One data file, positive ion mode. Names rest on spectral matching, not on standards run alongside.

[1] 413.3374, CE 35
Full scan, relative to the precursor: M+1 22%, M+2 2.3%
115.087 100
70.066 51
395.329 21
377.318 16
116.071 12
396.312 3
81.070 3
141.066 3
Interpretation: Likely formula C23H44N2O4 ([M+H]+, ion C23H45N2O4+). Estimated probability 0.96. tR 602 s.
Annotated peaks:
  70.066 = C4H8N+
  115.087 = C5H11N2O+
  116.071 = C5H10NO2+
  377.318 = C23H41N2O2+ loss of 2 H2O
  395.329 = C23H43N2O3+ loss of H2O

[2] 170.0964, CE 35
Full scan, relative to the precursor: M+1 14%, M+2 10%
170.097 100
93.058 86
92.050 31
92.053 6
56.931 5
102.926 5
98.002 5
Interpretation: The ion is C12H12N+. Class: Benzene and substituted derivatives. Estimated probability 1.00. tR 580 s.
Annotated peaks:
  92.050 = C6H6N+ loss of C6H6
  93.058 = C6H7N+•
  170.097 = C12H12N+ precursor

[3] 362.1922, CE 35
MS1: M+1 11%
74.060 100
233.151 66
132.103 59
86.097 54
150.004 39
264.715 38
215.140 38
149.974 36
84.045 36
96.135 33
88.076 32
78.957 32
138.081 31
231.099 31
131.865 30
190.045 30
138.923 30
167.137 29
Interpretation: The ion is C15H28N3O7+. Estimated probability 0.92. tR 344 s.
Chance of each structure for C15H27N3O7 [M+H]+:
  Glu-Thr-Leu, CC(C)CC(NC(=O)C(NC(=O)C(N)CCC(=O)O)C(C)O)C(=O)O: 13%
  Glu-Thr-Ile, CCC(C)C(NC(=O)C(NC(=O)C(N)CCC(=O)O)C(C)O)C(=O)O: 10%
  something else: 77%
Annotated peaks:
  74.060 = C3H8NO+
  84.045 = C4H6NO+
  86.097 = C5H12N+
  88.076 = C4H10NO+
  132.103 = C6H14NO2+
  150.004 = C3H4NO6+
  215.140 = C10H19N2O3+
  231.099 = C9H15N2O5+
  233.151 = C10H21N2O4+

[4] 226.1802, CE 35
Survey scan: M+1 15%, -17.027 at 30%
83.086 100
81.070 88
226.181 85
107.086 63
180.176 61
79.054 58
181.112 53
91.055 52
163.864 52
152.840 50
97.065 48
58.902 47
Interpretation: The ion is C13H24NO2+. Estimated probability 0.93. tR 554 s.
Annotated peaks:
  79.054 = C6H7+
  81.070 = C6H9+
  83.086 = C6H11+
  91.055 = C7H7+
  97.065 = C6H9O+
  107.086 = C8H11+
  180.176 = C12H22N+ loss of CH2O2
  226.181 = C13H24NO2+ precursor

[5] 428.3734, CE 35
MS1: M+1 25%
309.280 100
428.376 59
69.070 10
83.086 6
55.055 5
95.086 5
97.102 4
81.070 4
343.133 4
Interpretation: The ion is C25H50NO4+. Estimated probability 0.99. tR 620 s.
Annotated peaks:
  55.055 = C4H7+
  69.070 = C5H9+
  81.070 = C6H9+
  83.086 = C6H11+
  95.086 = C7H11+
  97.102 = C7H13+
  309.280 = C20H37O2+
  428.376 = C25H50NO4+ precursor

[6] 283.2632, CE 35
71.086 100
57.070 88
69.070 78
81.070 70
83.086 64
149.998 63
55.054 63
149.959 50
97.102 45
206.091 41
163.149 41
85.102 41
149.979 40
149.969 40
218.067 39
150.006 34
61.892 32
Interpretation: The ion is C18H35O2+. Estimated probability 0.98. tR 8 s.
Annotated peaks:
  55.054 = C4H7+
  57.070 = C4H9+
  69.070 = C5H9+
  71.086 = C5H11+
  81.070 = C6H9+
  83.086 = C6H11+
  85.102 = C6H13+
  97.102 = C7H13+

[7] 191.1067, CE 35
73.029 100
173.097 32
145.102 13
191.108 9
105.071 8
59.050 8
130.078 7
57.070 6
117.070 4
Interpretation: The ion is C12H15O2+. Estimated probability 0.99. tR 555 s.
Annotated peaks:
  57.070 = C4H9+
  59.050 = C3H7O+
  73.029 = C3H5O2+
  105.071 = C8H9+ loss of C4H6O2
  145.102 = C11H13+ loss of CH2O2
  173.097 = C12H13O+ loss of H2O
  191.108 = C12H15O2+ precursor

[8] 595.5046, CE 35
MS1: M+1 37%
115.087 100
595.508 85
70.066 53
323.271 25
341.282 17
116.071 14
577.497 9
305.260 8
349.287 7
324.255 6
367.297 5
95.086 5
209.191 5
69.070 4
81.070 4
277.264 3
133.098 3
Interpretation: Likely formula C35H66N2O5 ([M+H]+, ion C35H67N2O5+). Class: Carboxylic acids and derivatives. Estimated probability 0.93. tR 628 s.
Chance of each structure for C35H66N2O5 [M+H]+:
  CCCCCCC=CCCCCCCCC(=O)OC(CCCCCC)CCCCCCC(=O)NC(CCCN)C(=O)O: 45%
  CCCCC=CCCCCCCCC(=O)OC(CCCCCCCC)CCCCCCC(=O)NC(CCCN)C(=O)O: 7%
  something else: 48%
Annotated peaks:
  69.070 = C5H9+
  70.066 = C4H8N+
  81.070 = C6H9+
  95.086 = C7H11+
  115.087 = C5H11N2O+
  116.071 = C5H10NO2+
  209.191 = C14H25O+
  305.260 = C19H33N2O+
  323.271 = C19H35N2O2+
  324.255 = C19H34NO3+
  341.282 = C19H37N2O3+
  349.287 = C21H37N2O2+
  367.297 = C21H39N2O3+
  577.497 = C35H65N2O4+ loss of H2O
  595.508 = C35H67N2O5+ precursor

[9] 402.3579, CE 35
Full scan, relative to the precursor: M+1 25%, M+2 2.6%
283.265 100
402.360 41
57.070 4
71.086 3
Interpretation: The ion is C23H48NO4+. Estimated probability 0.99. tR 614 s.
Annotated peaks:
  57.070 = C4H9+
  283.265 = C18H35O2+
  402.360 = C23H48NO4+ precursor

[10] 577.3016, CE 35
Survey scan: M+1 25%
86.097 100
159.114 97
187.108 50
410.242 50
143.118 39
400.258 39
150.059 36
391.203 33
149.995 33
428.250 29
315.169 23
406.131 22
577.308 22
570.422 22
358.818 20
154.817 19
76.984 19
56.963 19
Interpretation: Likely formula C24H44N6O8S ([M+H]+, ion C24H45N6O8S+). Class: Carboxylic acids and derivatives. Estimated probability 0.94. tR 469 s.
Annotated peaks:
  86.097 = C5H12N+
  143.118 = C7H15N2O+
  150.059 = C5H12NO2S+
  159.114 = C7H15N2O2+
  187.108 = C8H15N2O3+
  315.169 = C15H25NO6+•
  391.203 = C16H31N4O5S+
  400.258 = C18H34N5O5+
  406.131 = C15H24N3O8S+
  410.242 = C19H32N5O5+
  577.308 = C24H45N6O8S+ precursor

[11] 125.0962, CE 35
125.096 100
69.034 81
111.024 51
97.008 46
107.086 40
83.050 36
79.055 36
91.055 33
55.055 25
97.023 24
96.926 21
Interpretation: The ion is C8H13O+. Estimated probability 0.99. tR 501 s.
Chance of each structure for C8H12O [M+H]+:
  3,4,4-Trimethyl-2-cyclopenten-1-one, CC1=CC(=O)CC1(C)C: 9%
  3,4-dimethylcyclohex-2-en-1-one, CC1=CC(=O)CCC1C: 3%
  something else: 88%
Annotated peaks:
  55.055 = C4H7+ loss of C4H6O
  69.034 = C4H5O+ loss of C4H8
  79.055 = C6H7+ loss of C2H6O
  83.050 = C5H7O+ loss of C3H6
  91.055 = C7H7+ loss of CH6O
  107.086 = C8H11+ loss of H2O
  125.096 = C8H13O+ precursor

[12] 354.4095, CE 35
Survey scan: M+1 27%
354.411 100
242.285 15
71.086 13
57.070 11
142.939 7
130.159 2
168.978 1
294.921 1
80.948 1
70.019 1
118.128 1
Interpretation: The ion is C24H52N+. Class: Organonitrogen compounds. Estimated probability 1.00. tR 629 s.
Annotated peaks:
  57.070 = C4H9+
  71.086 = C5H11+
  130.159 = C8H20N+
  242.285 = C16H36N+
  354.411 = C24H52N+ precursor

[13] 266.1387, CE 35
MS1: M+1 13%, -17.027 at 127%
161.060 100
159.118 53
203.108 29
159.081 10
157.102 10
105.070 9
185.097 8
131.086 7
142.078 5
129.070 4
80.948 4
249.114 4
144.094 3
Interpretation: The ion is C14H20NO4+. Estimated probability 1.00. tR 527 s.
Annotated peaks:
  105.070 = C8H9+
  129.070 = C10H9+
  131.086 = C10H11+
  157.102 = C12H13+
  159.081 = C11H11O+
  159.118 = C12H15+
  161.060 = C10H9O2+
  185.097 = C13H13O+ loss of CH7NO3
  203.108 = C13H15O2+ loss of CH5NO2

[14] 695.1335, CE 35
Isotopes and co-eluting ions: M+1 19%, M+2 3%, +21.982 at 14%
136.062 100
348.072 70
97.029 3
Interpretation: The ion is C20H29N10O14P2+. Class: Purine nucleotides. Estimated probability 0.99. tR 75 s.
Annotated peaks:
  136.062 = C5H6N5+

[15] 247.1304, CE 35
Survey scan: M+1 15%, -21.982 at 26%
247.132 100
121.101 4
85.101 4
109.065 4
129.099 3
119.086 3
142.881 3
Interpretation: The ion is C13H20NaO3+. Another ion of the same compound would help confirm this. Estimated probability 0.94. tR 558 s.
Annotated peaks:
  85.101 = C6H13+
  109.065 = C7H9O+
  119.086 = C9H11+
  121.101 = C9H13+
  247.132 = C13H20NaO3+ precursor

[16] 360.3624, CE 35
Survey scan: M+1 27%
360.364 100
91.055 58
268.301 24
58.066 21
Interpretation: The ion is C25H46N+. Class: Benzene and substituted derivatives. Estimated probability 1.00. tR 617 s.
Annotated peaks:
  58.066 = C3H8N+
  91.055 = C7H7+
  268.301 = C18H38N+ loss of C7H8
  360.364 = C25H46N+ precursor

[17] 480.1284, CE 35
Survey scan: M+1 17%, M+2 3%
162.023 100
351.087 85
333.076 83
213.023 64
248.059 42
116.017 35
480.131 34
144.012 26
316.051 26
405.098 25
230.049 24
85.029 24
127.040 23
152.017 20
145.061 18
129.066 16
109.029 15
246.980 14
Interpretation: Likely formula C17H25N3O11S ([M+H]+, ion C17H26N3O11S+). Class: Carboxylic acids and derivatives. Estimated probability 0.91. tR 251 s.
Annotated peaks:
  85.029 = C4H5O2+
  109.029 = C6H5O2+
  116.017 = C4H6NOS+
  127.040 = C6H7O3+
  129.066 = C5H9N2O2+
  144.012 = C5H6NO2S+
  145.061 = C5H9N2O3+
  152.017 = C7H6NOS+
  162.023 = C5H8NO3S+
  213.023 = C9H9O4S+
  230.049 = C9H12NO4S+
  246.980 = C7H5NO7S+•
  316.051 = C12H14NO7S+
  333.076 = C12H17N2O7S+
  351.087 = C12H19N2O8S+
  405.098 = C15H21N2O9S+ loss of C2H5NO2
  480.131 = C17H26N3O11S+ precursor

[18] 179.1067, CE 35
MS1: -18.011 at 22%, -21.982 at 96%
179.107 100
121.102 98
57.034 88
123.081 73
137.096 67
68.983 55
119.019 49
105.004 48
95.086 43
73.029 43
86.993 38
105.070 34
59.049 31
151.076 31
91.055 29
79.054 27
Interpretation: Likely formula C11H14O2 ([M+H]+, ion C11H15O2+). Estimated probability 0.92. tR 566 s.
Chance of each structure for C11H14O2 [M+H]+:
  1-phenylethyl propionate, CCC(=O)OC(C)c1ccccc1: 47%
  something else: 53%
Annotated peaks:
  57.034 = C3H5O+
  59.049 = C3H7O+
  73.029 = C3H5O2+
  79.054 = C6H7+
  91.055 = C7H7+ loss of C4H8O2
  95.086 = C7H11+ loss of C4H4O2
  105.070 = C8H9+ loss of C3H6O2
  121.102 = C9H13+ loss of C2H2O2
  123.081 = C8H11O+ loss of C3H4O
  137.096 = C9H13O+ loss of C2H2O
  151.076 = C9H11O2+ loss of C2H4
  179.107 = C11H15O2+ precursor

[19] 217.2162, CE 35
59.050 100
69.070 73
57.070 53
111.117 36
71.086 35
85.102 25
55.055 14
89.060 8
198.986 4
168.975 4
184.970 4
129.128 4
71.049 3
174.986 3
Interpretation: Likely formula C13H28O2 ([M+H]+, ion C13H29O2+). Estimated probability 0.99. tR 17 s.
Annotated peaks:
  55.055 = C4H7+
  57.070 = C4H9+
  59.050 = C3H7O+
  69.070 = C5H9+
  71.086 = C5H11+
  85.102 = C6H13+
  111.117 = C8H15+

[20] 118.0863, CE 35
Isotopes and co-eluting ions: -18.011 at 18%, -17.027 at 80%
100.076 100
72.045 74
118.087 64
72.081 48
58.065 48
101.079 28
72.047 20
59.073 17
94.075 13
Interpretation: The ion is C5H12NO2+. Estimated probability 1.00. tR 47 s.
Annotated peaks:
  58.065 = C3H8N+ loss of C2H4O2
  72.045 = C3H6NO+ loss of C2H6O
  72.081 = C4H10N+ loss of CH2O2
  100.076 = C5H10NO+ loss of H2O
  118.087 = C5H12NO2+ precursor

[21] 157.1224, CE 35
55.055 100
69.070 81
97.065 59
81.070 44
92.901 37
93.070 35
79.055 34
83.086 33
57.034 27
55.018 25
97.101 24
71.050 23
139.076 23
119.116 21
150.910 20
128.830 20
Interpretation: Likely formula C9H16O2 ([M+H]+, ion C9H17O2+). Estimated probability 0.91. tR 468 s.
Chance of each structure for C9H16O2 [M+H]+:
  Hept-trans-2-en-1-yl acetate, CCCCC=CCOC(C)=O: 7%
  hex-2-en-1-yl propanoate, CCCC=CCOC(=O)CC: 6%
  Delta-nonalactone, CCCCC1CCCC(=O)O1: 4%
  Allyl hexanoate, C=CCOC(=O)CCCCC: 3%
  something else: 80%
Annotated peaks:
  55.018 = C3H3O+
  55.055 = C4H7+
  57.034 = C3H5O+
  69.070 = C5H9+ loss of C4H8O2
  71.050 = C4H7O+ loss of C5H10O
  79.055 = C6H7+ loss of C3H10O2
  81.070 = C6H9+ loss of C3H8O2
  83.086 = C6H11+ loss of C3H6O2
  93.070 = C7H9+ loss of C2H8O2
  97.065 = C6H9O+ loss of C3H8O
  97.101 = C7H13+ loss of C2H4O2

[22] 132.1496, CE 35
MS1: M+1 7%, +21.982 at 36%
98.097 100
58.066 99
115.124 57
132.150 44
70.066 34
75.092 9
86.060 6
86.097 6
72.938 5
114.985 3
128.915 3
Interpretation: Bis(3-aminopropyl)amine, C6H17N3, [M+H]+, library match (level 2). SMILES NCCCNCCCN. tR 32 s.
Annotated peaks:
  58.066 = C3H8N+ loss of C3H10N2
  70.066 = C4H8N+ loss of C2H10N2
  75.092 = C3H11N2+ loss of C3H7N
  115.124 = C6H15N2+ loss of NH3
  132.150 = C6H18N3+ precursor

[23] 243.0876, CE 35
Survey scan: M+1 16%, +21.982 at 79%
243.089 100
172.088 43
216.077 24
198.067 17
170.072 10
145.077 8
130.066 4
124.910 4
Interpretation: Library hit: lumichrome; C12H10N4O2; [M+H]+; Cc1cc2nc3[nH]c(=O)[nH]c(=O)c3nc2cc1C. tR 506 s.
Annotated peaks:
  130.066 = C9H8N+
  145.077 = C9H9N2+ loss of C3H2N2O2
  170.072 = C10H8N3+ loss of C2H3NO2
  172.088 = C10H10N3+ loss of C2HNO2
  198.067 = C11H8N3O+ loss of CH3NO
  216.077 = C11H10N3O2+ loss of HCN
  243.089 = C12H11N4O2+ precursor

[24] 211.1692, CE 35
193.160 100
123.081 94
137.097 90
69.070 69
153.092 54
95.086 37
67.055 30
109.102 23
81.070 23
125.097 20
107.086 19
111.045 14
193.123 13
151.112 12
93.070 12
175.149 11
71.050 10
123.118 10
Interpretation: Likely formula C13H22O2 ([M+H]+, ion C13H23O2+). Estimated probability 0.96. tR 536 s.
Annotated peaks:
  67.055 = C5H7+
  69.070 = C5H9+
  71.050 = C4H7O+
  81.070 = C6H9+
  93.070 = C7H9+
  95.086 = C7H11+
  107.086 = C8H11+
  109.102 = C8H13+
  111.045 = C6H7O2+
  123.081 = C8H11O+ loss of C5H12O
  123.118 = C9H15+ loss of C4H8O2
  125.097 = C8H13O+ loss of C5H10O
  137.097 = C9H13O+ loss of C4H10O
  151.112 = C10H15O+ loss of C3H8O
  153.092 = C9H13O2+ loss of C4H10
  175.149 = C13H19+ loss of 2 H2O
  193.160 = C13H21O+ loss of H2O

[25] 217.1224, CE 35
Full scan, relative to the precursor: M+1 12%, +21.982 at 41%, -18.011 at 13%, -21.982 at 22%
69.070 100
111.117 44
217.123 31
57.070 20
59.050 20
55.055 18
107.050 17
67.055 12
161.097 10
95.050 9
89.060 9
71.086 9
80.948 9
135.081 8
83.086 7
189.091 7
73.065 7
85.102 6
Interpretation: The ion is C14H17O2+. Estimated probability 0.91. tR 577 s.
Annotated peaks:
  55.055 = C4H7+
  57.070 = C4H9+
  59.050 = C3H7O+
  67.055 = C5H7+
  69.070 = C5H9+
  71.086 = C5H11+
  73.065 = C4H9O+
  83.086 = C6H11+
  85.102 = C6H13+
  95.050 = C6H7O+
  107.050 = C7H7O+
  135.081 = C9H11O+ loss of C5H6O
  161.097 = C11H13O+ loss of C3H4O
  189.091 = C12H13O2+ loss of C2H4
  217.123 = C14H17O2+ precursor

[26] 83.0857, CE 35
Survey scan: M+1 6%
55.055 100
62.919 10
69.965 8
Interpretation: The ion is C6H11+. Estimated probability 0.97. tR 517 s.
Annotated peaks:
  55.055 = C4H7+ loss of C2H4

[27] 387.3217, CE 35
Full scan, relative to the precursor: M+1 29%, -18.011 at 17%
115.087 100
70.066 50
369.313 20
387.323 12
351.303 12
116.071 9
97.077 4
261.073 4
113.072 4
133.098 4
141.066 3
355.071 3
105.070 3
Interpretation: [M+H]+ of C21H42N2O4. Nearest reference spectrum 3-hydroxyhexadecanoyl ornithine, CCCCCCCCCCCCCC(O)CC(=O)NC(CCCN)C(=O)O; the fit is partial, so an isomer is as likely. Chain, branch and double-bond positions are not determined. tR 597 s.
Annotated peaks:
  70.066 = C4H8N+
  113.072 = C5H9N2O+
  115.087 = C5H11N2O+
  116.071 = C5H10NO2+
  133.098 = C5H13N2O2+
  351.303 = C21H39N2O2+ loss of 2 H2O
  369.313 = C21H41N2O3+ loss of H2O
  387.323 = C21H43N2O4+ precursor

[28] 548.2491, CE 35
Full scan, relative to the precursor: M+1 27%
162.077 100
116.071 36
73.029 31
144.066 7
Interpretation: The ion is best explained as C28H38NO10+. tR 561 s.
Annotated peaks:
  73.029 = C3H5O2+
  162.077 = C6H12NO4+

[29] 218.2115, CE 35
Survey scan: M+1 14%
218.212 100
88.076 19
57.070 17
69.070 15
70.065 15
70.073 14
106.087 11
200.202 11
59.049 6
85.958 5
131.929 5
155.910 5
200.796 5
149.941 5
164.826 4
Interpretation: The ion is C12H28NO2+. Estimated probability 1.00. tR 490 s.
Chance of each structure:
  2-[2-hydroxyethyl(octyl)amino]ethanol, CCCCCCCCN(CCO)CCO as [M+H]+: 9%
  Dodecanoic acid, CCCCCCCCCCCC(=O)O as [M+NH4]+: 6%
  something else: 85%
Annotated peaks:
  57.070 = C4H9+
  59.049 = C3H7O+
  69.070 = C5H9+
  70.065 = C4H8N+
  88.076 = C4H10NO+
  106.087 = C4H12NO2+
  200.202 = C12H26NO+ loss of H2O
  218.212 = C12H28NO2+ precursor

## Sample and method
Source: Vibrio cholerae
Instrument: Thermo Fusion Orbitrap
Strain: N16961 background
Material: bacterial cells
Method: rp pos
Genotype: wild type
Sample: sample source: Bacterial origin
Dataset: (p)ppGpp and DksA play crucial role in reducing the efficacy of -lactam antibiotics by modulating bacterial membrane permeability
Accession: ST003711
